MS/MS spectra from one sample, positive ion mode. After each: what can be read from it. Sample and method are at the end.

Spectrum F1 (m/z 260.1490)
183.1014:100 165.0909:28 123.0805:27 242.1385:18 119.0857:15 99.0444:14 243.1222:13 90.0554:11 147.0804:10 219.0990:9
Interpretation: Likely formula C12H18O5 ([M+NH4]+, ion C12H22NO5+). (p = 0.96). It comes off at 4.2 min.
Chance of each structure for C12H18O5 [M+NH4]+: [(5R,10S)-10-methyl-2,7-dioxooxecan-5-yl] acetate, CC(=O)OC1CCC(=O)OC(C)CCC(=O)C1 (0.13); other (0.87)
Peak formulas, by exact mass: 243.1222 = C12H19O5+ (NH3 lost); 242.1385 = C12H20NO4+ (H2O lost); 183.1014 = C10H15O3+ (C2H7NO2 lost); 165.0909 = C10H13O2+ (C2H9NO3 lost); 147.0804 = C10H11O+; 123.0805 = C8H11O+; 119.0857 = C9H11+; 99.0444 = C5H7O2+

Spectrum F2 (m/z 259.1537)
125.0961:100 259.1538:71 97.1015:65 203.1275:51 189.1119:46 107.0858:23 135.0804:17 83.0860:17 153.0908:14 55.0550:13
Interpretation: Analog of Diethyl 2-methyl-3-oxosuccinate (CCOC(=O)C(=O)C(C)C(=O)OCC); mass difference +56.0626, +C4H8. That gives C13H22O5 ([M+H]+). The formula is firmer than the structure. It comes off at 4.4 min.
Peak formulas, by exact mass: 259.1538 = C13H23O5+ (precursor); 203.1275 = C10H19O4+ (C3H4O lost); 153.0908 = C9H13O2+; 135.0804 = C9H11O+; 125.0961 = C8H13O+; 107.0858 = C8H11+; 97.1015 = C7H13+; 83.0860 = C6H11+; 55.0550 = C4H7+

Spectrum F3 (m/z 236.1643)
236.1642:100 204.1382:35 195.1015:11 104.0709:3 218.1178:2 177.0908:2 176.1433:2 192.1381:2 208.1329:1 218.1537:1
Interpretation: Likely formula C14H21NO2 ([M+H]+, ion C14H22NO2+). (p = 0.92). It comes off at 4.5 min.
Peak formulas, by exact mass: 236.1642 = C14H22NO2+ (precursor); 218.1537 = C14H20NO+ (H2O lost); 208.1329 = C12H18NO2+ (C2H4 lost); 204.1382 = C13H18NO+ (CH4O lost); 192.1381 = C12H18NO+ (C2H4O lost); 177.0908 = C11H13O2+ (C3H9N lost); 176.1433 = C12H18N+ (C2H4O2 lost); 104.0709 = C4H10NO2+

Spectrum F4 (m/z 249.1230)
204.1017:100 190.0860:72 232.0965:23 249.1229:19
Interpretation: Likely formula C13H16N2O3 ([M+H]+, ion C13H17N2O3+). (p = 0.93). It comes off at 4.2 min.
Chance of each structure for C13H16N2O3 [M+H]+: 2-(5-methoxy-1,3-dimethyl-2-oxoindol-3-yl)acetamide, COc1ccc2c(c1)C(C)(CC(N)=O)C(=O)N2C (0.30); other (0.70)
Peak formulas, by exact mass: 249.1229 = C13H17N2O3+ (precursor); 232.0965 = C13H14NO3+ (NH3 lost); 204.1017 = C12H14NO2+ (CH3NO lost); 190.0860 = C11H12NO2+ (C2H5NO lost)

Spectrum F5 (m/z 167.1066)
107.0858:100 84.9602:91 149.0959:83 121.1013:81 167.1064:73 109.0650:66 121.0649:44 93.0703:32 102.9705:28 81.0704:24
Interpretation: Ion formula C10H15O2+; adduct and structure open. (p = 1.00). It comes off at 4.5 min.
Peak formulas, by exact mass: 167.1064 = C10H15O2+ (precursor); 149.0959 = C10H13O+ (H2O lost); 121.1013 = C9H13+ (CH2O2 lost); 121.0649 = C8H9O+ (C2H6O lost); 109.0650 = C7H9O+ (C3H6O lost); 107.0858 = C8H11+ (C2H4O2 lost); 93.0703 = C7H9+ (C3H6O2 lost); 81.0704 = C6H9+ (C4H6O2 lost)

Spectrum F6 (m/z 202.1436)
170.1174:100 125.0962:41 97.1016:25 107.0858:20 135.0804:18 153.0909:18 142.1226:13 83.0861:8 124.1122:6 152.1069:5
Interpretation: Likely formula C10H19NO3 ([M+H]+, ion C10H20NO3+). Likely class: Fatty Acyls. (p = 0.99). It comes off at 4.8 min.
Chance of each structure for C10H19NO3 [M+H]+: methyl 9-amino-9-oxononanoate, COC(=O)CCCCCCCC(N)=O (0.42); 10-amino-10-oxodecanoic acid, NC(=O)CCCCCCCCC(=O)O (0.03); 8-amino-3,6-dimethyl-8-oxooctanoic acid, CC(CCC(C)CC(=O)O)CC(N)=O (0.03); other (0.52)
Peak formulas, by exact mass: 170.1174 = C9H16NO2+ (CH4O lost); 153.0909 = C9H13O2+ (CH7NO lost); 152.1069 = C9H14NO+ (CH6O2 lost); 142.1226 = C8H16NO+ (C2H4O2 lost); 135.0804 = C9H11O+ (CH9NO2 lost); 125.0962 = C8H13O+ (C2H7NO2 lost); 124.1122 = C8H14N+ (C2H6O3 lost); 107.0858 = C8H11+ (C2H9NO3 lost); 97.1016 = C7H13+; 83.0861 = C6H11+

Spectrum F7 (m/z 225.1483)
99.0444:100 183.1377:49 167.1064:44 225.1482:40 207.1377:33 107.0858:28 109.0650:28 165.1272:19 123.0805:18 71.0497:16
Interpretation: Ion formula C13H21O3+; adduct and structure open. (p = 1.00). It comes off at 4.4 min.
Peak formulas, by exact mass: 225.1482 = C13H21O3+ (precursor); 207.1377 = C13H19O2+ (H2O lost); 183.1377 = C11H19O2+ (C2H2O lost); 167.1064 = C10H15O2+ (C3H6O lost); 165.1272 = C11H17O+ (C2H4O2 lost); 123.0805 = C8H11O+; 109.0650 = C7H9O+; 107.0858 = C8H11+; 99.0444 = C5H7O2+; 71.0497 = C4H7O+

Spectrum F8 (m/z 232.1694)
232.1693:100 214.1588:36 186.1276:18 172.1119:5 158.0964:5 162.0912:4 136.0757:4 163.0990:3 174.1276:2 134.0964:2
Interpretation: Likely formula C15H21NO ([M+H]+, ion C15H22NO+). (p = 0.92). It comes off at 4.3 min.
Peak formulas, by exact mass: 232.1693 = C15H22NO+ (precursor); 214.1588 = C15H20N+ (H2O lost); 186.1276 = C13H16N+ (C2H6O lost); 174.1276 = C12H16N+ (C3H6O lost); 172.1119 = C12H14N+ (C3H8O lost); 162.0912 = C10H12NO+ (C5H10 lost); 158.0964 = C11H12N+ (C4H10O lost); 136.0757 = C8H10NO+ (C7H12 lost); 134.0964 = C9H12N+ (C6H10O lost)

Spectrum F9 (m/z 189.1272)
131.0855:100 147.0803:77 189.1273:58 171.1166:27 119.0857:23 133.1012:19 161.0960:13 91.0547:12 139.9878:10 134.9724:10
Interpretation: Ion formula C13H17O+; adduct and structure open. (p = 1.00). It comes off at 4.2 min.
Peak formulas, by exact mass: 189.1273 = C13H17O+ (precursor); 171.1166 = C13H15+ (H2O lost); 161.0960 = C11H13O+ (C2H4 lost); 147.0803 = C10H11O+ (C3H6 lost); 133.1012 = C10H13+ (C3H4O lost); 131.0855 = C10H11+ (C3H6O lost); 119.0857 = C9H11+ (C4H6O lost); 91.0547 = C7H7+ (C6H10O lost)

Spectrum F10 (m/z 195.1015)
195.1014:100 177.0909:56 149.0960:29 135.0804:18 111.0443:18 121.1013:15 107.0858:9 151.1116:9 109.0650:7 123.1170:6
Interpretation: Ion formula C11H15O3+; adduct and structure open. (p = 1.00). It comes off at 4.5 min.
Peak formulas, by exact mass: 195.1014 = C11H15O3+ (precursor); 177.0909 = C11H13O2+ (H2O lost); 151.1116 = C10H15O+ (CO2 lost); 149.0960 = C10H13O+ (CH2O2 lost); 135.0804 = C9H11O+ (C2H4O2 lost); 123.1170 = C9H15+ (C2O3 lost); 121.1013 = C9H13+ (C2H2O3 lost); 111.0443 = C6H7O2+ (C5H8O lost); 109.0650 = C7H9O+ (C4H6O2 lost); 107.0858 = C8H11+ (C3H4O3 lost)

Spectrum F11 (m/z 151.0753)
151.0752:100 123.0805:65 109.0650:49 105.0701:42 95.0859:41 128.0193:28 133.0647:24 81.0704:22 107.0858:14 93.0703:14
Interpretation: Ion formula C9H11O2+; adduct and structure open. (p = 1.00). It comes off at 4.3 min.
Peak formulas, by exact mass: 151.0752 = C9H11O2+ (precursor); 133.0647 = C9H9O+ (H2O lost); 123.0805 = C8H11O+ (CO lost); 109.0650 = C7H9O+ (C2H2O lost); 107.0858 = C8H11+ (CO2 lost); 105.0701 = C8H9+ (CH2O2 lost); 95.0859 = C7H11+ (C2O2 lost); 93.0703 = C7H9+ (C2H2O2 lost); 81.0704 = C6H9+ (C3H2O2 lost)

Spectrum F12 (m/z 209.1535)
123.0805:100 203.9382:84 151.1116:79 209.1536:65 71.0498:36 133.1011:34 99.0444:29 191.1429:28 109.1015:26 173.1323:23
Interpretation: Ion formula C13H21O2+; adduct and structure open. (p = 1.00). It comes off at 4.1 min.
Peak formulas, by exact mass: 209.1536 = C13H21O2+ (precursor); 191.1429 = C13H19O+ (H2O lost); 173.1323 = C13H17+ (2 H2O lost); 151.1116 = C10H15O+ (C3H6O lost); 133.1011 = C10H13+ (C3H8O2 lost); 123.0805 = C8H11O+ (C5H10O lost); 109.1015 = C8H13+; 99.0444 = C5H7O2+; 71.0498 = C4H7O+

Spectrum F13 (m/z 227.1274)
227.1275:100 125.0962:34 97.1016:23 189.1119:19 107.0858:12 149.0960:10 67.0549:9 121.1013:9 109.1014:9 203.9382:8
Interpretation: Ion formula C12H19O4+; adduct and structure open. (p = 1.00). It comes off at 4.3 min.
Peak formulas, by exact mass: 227.1275 = C12H19O4+ (precursor); 189.1119 = C9H17O4+ (C3H2 lost); 149.0960 = C10H13O+ (C2H6O3 lost); 125.0962 = C8H13O+; 121.1013 = C9H13+; 109.1014 = C8H13+; 107.0858 = C8H11+; 97.1016 = C7H13+; 67.0549 = C5H7+

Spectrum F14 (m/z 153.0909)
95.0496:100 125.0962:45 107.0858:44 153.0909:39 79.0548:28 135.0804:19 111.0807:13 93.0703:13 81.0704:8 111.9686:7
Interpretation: Ion formula C9H13O2+; adduct and structure open. Possibly formed in the source. (p = 1.00). It comes off at 4.8 min.
Peak formulas, by exact mass: 153.0909 = C9H13O2+ (precursor); 135.0804 = C9H11O+ (H2O lost); 125.0962 = C8H13O+ (CO lost); 111.0807 = C7H11O+ (C2H2O lost); 107.0858 = C8H11+ (CH2O2 lost); 95.0496 = C6H7O+ (C3H6O lost); 93.0703 = C7H9+ (C2H4O2 lost); 81.0704 = C6H9+ (C3H4O2 lost); 79.0548 = C6H7+ (C3H6O2 lost)

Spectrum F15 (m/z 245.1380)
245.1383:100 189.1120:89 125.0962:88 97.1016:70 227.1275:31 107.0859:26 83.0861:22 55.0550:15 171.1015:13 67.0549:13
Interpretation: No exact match. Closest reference: Diethyl 2-methyl-3-oxosuccinate, CCOC(=O)C(=O)C(C)C(=O)OCC ([M+H]+ 203.0914), shifted by +42.0470 (+C3H6). Formula C12H20O5, [M+H]+. The link is tentative. It comes off at 4.3 min.
Peak formulas, by exact mass: 245.1383 = C12H21O5+ (precursor); 189.1120 = C9H17O4+ (C3H4O lost); 171.1015 = C9H15O3+ (C3H6O2 lost); 125.0962 = C8H13O+; 107.0859 = C8H11+; 97.1016 = C7H13+; 83.0861 = C6H11+; 67.0549 = C5H7+; 55.0550 = C4H7+

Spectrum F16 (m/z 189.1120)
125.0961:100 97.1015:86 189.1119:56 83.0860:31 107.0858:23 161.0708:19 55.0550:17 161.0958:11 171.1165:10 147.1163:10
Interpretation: Ion formula C9H17O4+; adduct and structure open. (p = 1.00). It comes off at 4.6 min.
Peak formulas, by exact mass: 189.1119 = C9H17O4+ (precursor); 125.0961 = C8H13O+ (CH2O2 + H2O lost); 107.0858 = C8H11+ (CH6O4 lost); 97.1015 = C7H13+ (C2H4O4 lost); 83.0860 = C6H11+; 55.0550 = C4H7+

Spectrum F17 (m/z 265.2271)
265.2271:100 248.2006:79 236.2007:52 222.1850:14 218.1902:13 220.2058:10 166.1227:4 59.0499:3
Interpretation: Ion formula C16H29N2O+; adduct and structure open. (p = 0.94). It comes off at 4.8 min.
Peak formulas, by exact mass: 265.2271 = C16H29N2O+ (precursor); 248.2006 = C16H26NO+ (NH3 lost); 236.2007 = C15H26NO+ (CH3N lost); 222.1850 = C14H24NO+ (C2H5N lost); 220.2058 = C15H26N+ (CH3NO lost); 218.1902 = C15H24N+ (CH5NO lost); 166.1227 = C10H16NO+ (C6H13N lost); 59.0499 = C3H7O+

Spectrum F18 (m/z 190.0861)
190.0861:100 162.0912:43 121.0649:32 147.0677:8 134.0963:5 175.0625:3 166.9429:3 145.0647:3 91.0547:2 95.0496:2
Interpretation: Ion formula C11H12NO2+; adduct and structure open. (p = 1.00). It comes off at 4.4 min.
Peak formulas, by exact mass: 190.0861 = C11H12NO2+ (precursor); 162.0912 = C10H12NO+ (CO lost); 147.0677 = C9H9NO+•; 145.0647 = C10H9O+ (CH3NO lost); 134.0963 = C9H12N+ (C2O2 lost); 121.0649 = C8H9O+ (C3H3NO lost); 95.0496 = C6H7O+ (C5H5NO lost); 91.0547 = C7H7+ (C4H5NO2 lost)

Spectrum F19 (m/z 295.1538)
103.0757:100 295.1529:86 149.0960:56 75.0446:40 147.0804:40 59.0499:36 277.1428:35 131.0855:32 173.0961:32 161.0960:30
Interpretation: Likely formula C16H22O5 ([M+H]+, ion C16H23O5+). (p = 0.77). It comes off at 4.5 min.
Peak formulas, by exact mass: 295.1529 = C16H23O5+ (precursor); 173.0961 = C12H13O+; 161.0960 = C11H13O+; 149.0960 = C10H13O+; 147.0804 = C10H11O+; 131.0855 = C10H11+; 103.0757 = C5H11O2+; 75.0446 = C3H7O2+; 59.0499 = C3H7O+

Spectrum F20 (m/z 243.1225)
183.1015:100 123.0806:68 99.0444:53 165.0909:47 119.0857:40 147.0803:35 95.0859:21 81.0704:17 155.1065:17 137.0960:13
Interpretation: Ion formula C12H19O5+; adduct and structure open. Another ion of the same compound would help confirm this. (p = 0.95). It comes off at 4.1 min.
Peak formulas, by exact mass: 183.1015 = C10H15O3+ (C2H4O2 lost); 165.0909 = C10H13O2+ (C2H6O3 lost); 155.1065 = C9H15O2+ (C3H4O3 lost); 147.0803 = C10H11O+ (C2H8O4 lost); 137.0960 = C9H13O+; 123.0806 = C8H11O+; 119.0857 = C9H11+; 99.0444 = C5H7O2+; 95.0859 = C7H11+; 81.0704 = C6H9+

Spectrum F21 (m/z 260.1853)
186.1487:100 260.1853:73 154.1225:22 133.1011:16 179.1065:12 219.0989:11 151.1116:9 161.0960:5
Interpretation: Ion formula C13H26NO4+; adduct and structure open. (p = 0.99). It comes off at 4.2 min.
Peak formulas, by exact mass: 260.1853 = C13H26NO4+ (precursor); 186.1487 = C10H20NO2+ (C3H6O2 lost); 179.1065 = C11H15O2+ (C2H11NO2 lost); 161.0960 = C11H13O+ (C2H13NO3 lost); 154.1225 = C9H16NO+; 151.1116 = C10H15O+; 133.1011 = C10H13+

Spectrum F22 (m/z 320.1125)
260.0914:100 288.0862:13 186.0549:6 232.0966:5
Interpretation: Likely formula C16H17NO6 ([M+H]+, ion C16H18NO6+). (p = 0.90). It comes off at 4.7 min.
Peak formulas, by exact mass: 288.0862 = C15H14NO5+ (CH4O lost); 260.0914 = C14H14NO4+ (C2H4O2 lost); 232.0966 = C13H14NO3+ (C3H4O3 lost); 186.0549 = C11H8NO2+

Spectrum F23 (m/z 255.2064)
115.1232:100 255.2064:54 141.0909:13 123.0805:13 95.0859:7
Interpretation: Ion formula C14H27N2O2+; adduct and structure open. (p = 0.99). It comes off at 4.2 min.
Peak formulas, by exact mass: 255.2064 = C14H27N2O2+ (precursor); 141.0909 = C8H13O2+; 123.0805 = C8H11O+; 115.1232 = C6H15N2+; 95.0859 = C7H11+

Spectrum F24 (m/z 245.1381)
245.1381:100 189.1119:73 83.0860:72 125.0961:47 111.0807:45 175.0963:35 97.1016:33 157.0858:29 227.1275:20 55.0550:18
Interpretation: Ion formula C12H21O5+; adduct and structure open. (p = 1.00). It comes off at 4.9 min.
Peak formulas, by exact mass: 245.1381 = C12H21O5+ (precursor); 227.1275 = C12H19O4+ (H2O lost); 189.1119 = C9H17O4+ (C3H4O lost); 175.0963 = C8H15O4+ (C4H6O lost); 157.0858 = C8H13O3+ (C4H8O2 lost); 125.0961 = C8H13O+; 111.0807 = C7H11O+; 97.1016 = C7H13+; 83.0860 = C6H11+; 55.0550 = C4H7+

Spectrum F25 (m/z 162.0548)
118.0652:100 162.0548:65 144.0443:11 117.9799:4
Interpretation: Indole-3-carboxylic acid, C9H7NO2, [M+H]+, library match (level 2). SMILES c1(C(=O)O)c[nH]c2ccccc12 Isomers are not excluded. It comes off at 4.4 min.
Peak formulas, by exact mass: 162.0548 = C9H8NO2+ (precursor); 144.0443 = C9H6NO+ (H2O lost); 118.0652 = C8H8N+ (CO2 lost)

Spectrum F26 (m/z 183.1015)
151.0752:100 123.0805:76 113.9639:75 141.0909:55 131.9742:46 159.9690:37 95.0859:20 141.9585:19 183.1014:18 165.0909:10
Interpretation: Ion formula C10H15O3+; adduct and structure open. (p = 0.99). It comes off at 4.7 min.
Peak formulas, by exact mass: 183.1014 = C10H15O3+ (precursor); 165.0909 = C10H13O2+ (H2O lost); 151.0752 = C9H11O2+ (CH4O lost); 141.0909 = C8H13O2+ (C2H2O lost); 123.0805 = C8H11O+ (C2H4O2 lost); 95.0859 = C7H11+ (C3H4O3 lost)

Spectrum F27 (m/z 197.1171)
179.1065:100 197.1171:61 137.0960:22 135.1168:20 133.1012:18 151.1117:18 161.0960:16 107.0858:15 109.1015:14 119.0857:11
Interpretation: [M+H]+, C11H16O3, CC1(C)CC(O)CC2(C)OC(=O)C=C12, Loliolide [level 2]. It comes off at 4.6 min.
Peak formulas, by exact mass: 197.1171 = C11H17O3+ (precursor); 179.1065 = C11H15O2+ (H2O lost); 161.0960 = C11H13O+ (2 H2O lost); 151.1117 = C10H15O+ (CH2O2 lost); 137.0960 = C9H13O+ (C2H4O2 lost); 135.1168 = C10H15+ (CH2O3 lost); 133.1012 = C10H13+ (CH2O2 + H2O lost); 119.0857 = C9H11+ (C2H6O3 lost); 109.1015 = C8H13+ (C3H4O3 lost); 107.0858 = C8H11+ (C3H6O3 lost)

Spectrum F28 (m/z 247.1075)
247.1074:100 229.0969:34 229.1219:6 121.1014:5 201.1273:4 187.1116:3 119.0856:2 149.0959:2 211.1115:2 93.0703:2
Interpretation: Likely formula C13H14N2O3 ([M+H]+, ion C13H15N2O3+). (p = 0.79). It comes off at 4.7 min.
Peak formulas, by exact mass: 247.1074 = C13H15N2O3+ (precursor); 229.0969 = C13H13N2O2+ (H2O lost); 149.0959 = C10H13O+ (C3H2N2O2 lost); 121.1014 = C9H13+; 119.0856 = C9H11+; 93.0703 = C7H9+

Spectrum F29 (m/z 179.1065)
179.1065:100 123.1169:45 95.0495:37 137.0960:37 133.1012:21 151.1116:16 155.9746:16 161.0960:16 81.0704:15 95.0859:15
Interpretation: Ion formula C11H15O2+; adduct and structure open. (p = 1.00). It comes off at 4.5 min.
Peak formulas, by exact mass: 179.1065 = C11H15O2+ (precursor); 161.0960 = C11H13O+ (H2O lost); 151.1116 = C10H15O+ (CO lost); 137.0960 = C9H13O+ (C2H2O lost); 133.1012 = C10H13+ (CH2O2 lost); 123.1169 = C9H15+ (C2O2 lost); 95.0859 = C7H11+ (C4H4O2 lost); 95.0495 = C6H7O+ (C5H8O lost); 81.0704 = C6H9+ (C5H6O2 lost)

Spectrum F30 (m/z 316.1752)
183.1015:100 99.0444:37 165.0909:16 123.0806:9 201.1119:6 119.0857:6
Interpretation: Ion formula C15H26NO6+; adduct and structure open. (p = 1.00). It comes off at 4.5 min.
Peak formulas, by exact mass: 201.1119 = C10H17O4+; 183.1015 = C10H15O3+; 165.0909 = C10H13O2+; 123.0806 = C8H11O+; 119.0857 = C9H11+; 99.0444 = C5H7O2+

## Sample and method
Source given for the study: environmental samples
MS platform: QExactive+
Study design: Interlaboratory ring trial of non-targeted LC-MS/MS of dissolved organic matter (DOM). Seawater DOM extract was mixed with different amounts of Synechococcus algal extract and spiked with standards, and this data set comes from one laboratory. The design supports comparing sample types with differing algal extract proportions.
Treatment: algal extract only
Material: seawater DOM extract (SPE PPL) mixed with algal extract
Dataset: DOM LCMS Interlab Ring Trial - Lab 9
